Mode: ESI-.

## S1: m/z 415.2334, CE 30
59.0137:100[C2H3O2-] 87.0090:35[C3H3O3-] 143.0716:35[C7H11O3-] 313.9077:17
What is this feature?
The ion is C21H35O8-. Elutes at 480 s.

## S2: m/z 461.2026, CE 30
59.0137:100[C2H3O2-] 113.0617:48[C6H9O2-] 87.0087:31[C3H3O3-] 97.0661:29[C6H9O-] 456.4880:22 316.2095:22
Identity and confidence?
The ion is C21H33O11-. Elutes at 481 s.

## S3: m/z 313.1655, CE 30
59.0137:100[C2H3O2-] 313.1659:30[C16H25O6- (precursor)] 87.0091:27[C3H3O3-] 73.0293:20[C3H5O2-] 92.0177:15
What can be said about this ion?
The ion is C16H25O6-. Elutes at 481 s.

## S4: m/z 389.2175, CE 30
59.0138:100[C2H3O2-] 87.0089:8[C3H3O3-] 305.2642:7 382.6783:6 85.9465:6 230.9130:6 184.0077:5
Best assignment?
The ion is C19H33O8-. Elutes at 481 s.

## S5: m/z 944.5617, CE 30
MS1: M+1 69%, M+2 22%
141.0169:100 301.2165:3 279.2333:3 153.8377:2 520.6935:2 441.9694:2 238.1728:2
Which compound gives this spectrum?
No annotation. Elutes at 482 s.

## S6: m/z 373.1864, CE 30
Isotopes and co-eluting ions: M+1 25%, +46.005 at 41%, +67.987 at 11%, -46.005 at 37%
59.0138:100[C2H3O2-] 87.0088:31[C3H3O3-] 57.0346:21[C3H5O-] 202.9233:17 287.8263:13 95.8744:13
What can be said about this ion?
The ion is C18H29O8-. Elutes at 482 s.

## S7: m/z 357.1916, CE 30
59.0139:100[C2H3O2-] 87.0087:61[C3H3O3-] 143.0724:56 113.0611:46[C6H9O2-] 127.0233:29 97.0649:28[C6H9O-]
What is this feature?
The ion is C18H29O7-. Elutes at 482 s.

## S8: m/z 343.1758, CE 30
59.0137:100[C2H3O2-] 87.0087:36[C3H3O3-] 113.0612:30[C6H9O2-] 324.6516:19
Which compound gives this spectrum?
The ion is C17H27O7-. Elutes at 482 s.

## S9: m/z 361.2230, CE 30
59.0138:100[C2H3O2-] 73.0296:27[C3H5O2-] 113.0609:25[C6H9O2-] 97.0659:21[C6H9O-] 314.0503:18 137.8594:17 75.9224:16
What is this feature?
The ion is C18H33O7-. Elutes at 482 s.

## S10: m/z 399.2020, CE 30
59.0139:100[C2H3O2-] 113.0615:36[C6H9O2-] 87.0090:36[C3H3O3-] 223.1037:32 92.8948:32
Identity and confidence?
The ion is C20H31O8-. Elutes at 482 s.

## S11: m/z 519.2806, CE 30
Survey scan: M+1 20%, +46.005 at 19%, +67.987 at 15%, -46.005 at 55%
59.0137:100[C2H3O2-] 97.0661:64[C6H9O-] 113.0608:51[C6H9O2-] 139.0767:51[C8H11O2-] 362.8939:50
What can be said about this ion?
Best ion formula, uncertain: C25H43O11-. Elutes at 483 s.

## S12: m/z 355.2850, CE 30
355.2867:100[C21H39O4- (precursor)] 59.0139:99[C2H3O2-] 297.2440:65[C18H33O3- (loss of C3H6O)] 87.0086:49[C3H3O3-] 131.1767:43
Best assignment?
The ion is C21H39O4-. Elutes at 483 s.

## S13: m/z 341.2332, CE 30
341.2328:100[C19H33O5- (precursor)] 59.0137:67[C2H3O2-] 87.0091:48[C3H3O3-] 237.2921:36 296.3608:31
Best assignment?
The ion is C19H33O5-. Elutes at 483 s.

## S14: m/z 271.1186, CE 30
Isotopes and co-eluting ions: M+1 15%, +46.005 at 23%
271.1201:100[C13H19O6- (precursor)] 59.0138:47[C2H3O2-] 87.0087:37[C3H3O3- (loss of C10H16O3)] 183.1028:28[C10H15O3- (loss of C3H4O3)] 99.0456:19[C5H7O2- (loss of C8H12O4)]
What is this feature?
The ion is C13H19O6-. Elutes at 483 s.

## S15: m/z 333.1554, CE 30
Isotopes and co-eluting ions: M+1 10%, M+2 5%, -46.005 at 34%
59.0139:100[C2H3O2-] 113.0608:27[C6H9O2-] 333.1519:24[C15H25O8- (precursor)] 87.0086:23[C3H3O3-] 273.1309:17 291.0664:15
What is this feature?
The ion is C15H25O8-. Elutes at 483 s.

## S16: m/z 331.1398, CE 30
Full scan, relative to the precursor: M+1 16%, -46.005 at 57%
59.0138:100[C2H3O2-] 271.1198:19 87.0090:16[C3H3O3-] 113.0601:8[C6H9O2-]
Which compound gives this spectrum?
The ion is C15H23O8-. Elutes at 483 s.

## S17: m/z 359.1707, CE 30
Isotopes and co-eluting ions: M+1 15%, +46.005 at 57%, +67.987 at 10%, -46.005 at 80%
59.0138:100[C2H3O2-] 97.0663:17[C6H9O-] 87.0086:15[C3H3O3-] 90.0516:13 251.2782:11 94.0588:11 103.9592:9
Identity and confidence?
The ion is C17H27O8-. Elutes at 483 s.

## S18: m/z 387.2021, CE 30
59.0139:100[C2H3O2-] 387.2020:59[C19H31O8- (precursor)] 143.0720:52[C7H11O3-] 87.0090:47[C3H3O3-] 257.8127:26 165.9718:22 291.3637:22
What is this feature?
The ion is C19H31O8-. Elutes at 483 s.

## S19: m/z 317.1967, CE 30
59.0138:100[C2H3O2-] 99.0450:76[C5H7O2-] 87.0089:39[C3H3O3-] 317.1985:37[C16H29O6- (precursor)] 57.0346:21[C3H5O-] 113.0612:16[C6H9O2-] 220.9596:13
Identity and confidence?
The ion is C16H29O6-. Elutes at 484 s.

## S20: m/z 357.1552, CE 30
59.0139:100[C2H3O2-] 87.0088:34[C3H3O3-] 143.0716:30[C7H11O3-] 97.0660:24[C6H9O-]
What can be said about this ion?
The ion is C17H25O8-. Elutes at 484 s.

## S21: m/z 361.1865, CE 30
59.0139:100[C2H3O2-] 57.0347:30[C3H5O-] 86.1124:19 87.0089:17[C3H3O3-]
Which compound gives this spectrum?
The ion is C17H29O8-. Elutes at 484 s.

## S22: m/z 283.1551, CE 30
83.0501:100[C5H7O-] 97.0659:96[C6H9O- (loss of C9H14O4)] 239.2021:87 99.0455:74[C5H7O2- (loss of C10H16O3)]
Best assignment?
The ion is C15H23O5-. Elutes at 484 s.

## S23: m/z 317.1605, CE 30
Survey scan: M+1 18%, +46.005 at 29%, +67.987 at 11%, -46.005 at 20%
59.0138:100[C2H3O2-] 99.0452:68[C5H7O2-] 87.0089:33[C3H3O3-] 317.1581:29[C15H25O7- (precursor)] 57.0346:21[C3H5O-] 257.1393:20[C13H21O5- (loss of C2H4O2)] 113.0610:14[C6H9O2-] 73.0299:13[C3H5O2-] 128.9056:12
Identity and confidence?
The ion is C15H25O7-. Elutes at 485 s.

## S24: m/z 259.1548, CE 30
87.0087:100[C3H3O3- (loss of C10H20O2)] 59.0139:47[C2H3O2-] 259.1550:33[C13H23O5- (precursor)] 111.0812:23[C7H11O- (loss of C6H12O4)] 57.0346:21[C3H5O-] 99.0453:17[C5H7O2- (loss of C8H16O3)] 256.9335:14
What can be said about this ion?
The ion is C13H23O5-. Elutes at 485 s.

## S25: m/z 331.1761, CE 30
59.0138:100[C2H3O2-] 87.0093:14[C3H3O3-] 271.1205:9 331.1795:8[C16H27O7- (precursor)] 61.0357:7
Best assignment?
The ion is C16H27O7-. Elutes at 485 s.

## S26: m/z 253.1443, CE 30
209.1555:100[C13H21O2- (loss of CO2)] 151.0768:15[C9H11O2- (loss of C5H10O2)]
Annotation?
The ion is C14H21O4-. Elutes at 485 s.
Structure candidates for C14H22O4 [M-H]-, most likely first: C=C1C(=O)OC(CCCCCCCC)C1C(=O)O, p=9% | other, p=91%

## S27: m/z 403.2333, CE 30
59.0136:100[C2H3O2-] 87.0090:48[C3H3O3-] 113.0608:31[C6H9O2-] 198.8707:24 73.8827:23 70.0452:20
What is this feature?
The ion is C20H35O8-. Elutes at 485 s.

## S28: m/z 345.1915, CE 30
59.0138:100[C2H3O2-] 87.0087:31[C3H3O3-] 57.0345:24[C3H5O-] 113.0609:23[C6H9O2-] 95.0496:17[C6H7O-] 124.9606:12 198.8546:12 110.9997:12 219.9110:11
What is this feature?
The ion is C17H29O7-. Elutes at 485 s.

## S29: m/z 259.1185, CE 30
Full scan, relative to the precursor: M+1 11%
259.1193:100[C12H19O6- (precursor)] 87.0085:71[C3H3O3- (loss of C9H16O3)] 59.0138:58[C2H3O2-] 97.0662:15[C6H9O- (loss of C6H10O5)] 57.0346:15[C3H5O-] 153.0919:12[C9H13O2- (loss of C3H6O4)]
Best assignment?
The ion is C12H19O6-. Elutes at 486 s.

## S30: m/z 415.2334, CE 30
59.0138:100[C2H3O2-] 87.0089:33[C3H3O3-] 180.8925:15 92.9058:13
Identity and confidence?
The ion is C21H35O8-. Elutes at 487 s.

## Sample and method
Species: Caenorhabditis elegans
Instrument: Thermo Orbitrap ID-X Tribrid
Time: day 1 adult
Genotype: osm-8(dr170) mutant
Medium: NGM plates with OP50, 51 mM NaCl
Method: negative mode lipidomics, C18
Material: whole worms (day 1 adults)
Sample: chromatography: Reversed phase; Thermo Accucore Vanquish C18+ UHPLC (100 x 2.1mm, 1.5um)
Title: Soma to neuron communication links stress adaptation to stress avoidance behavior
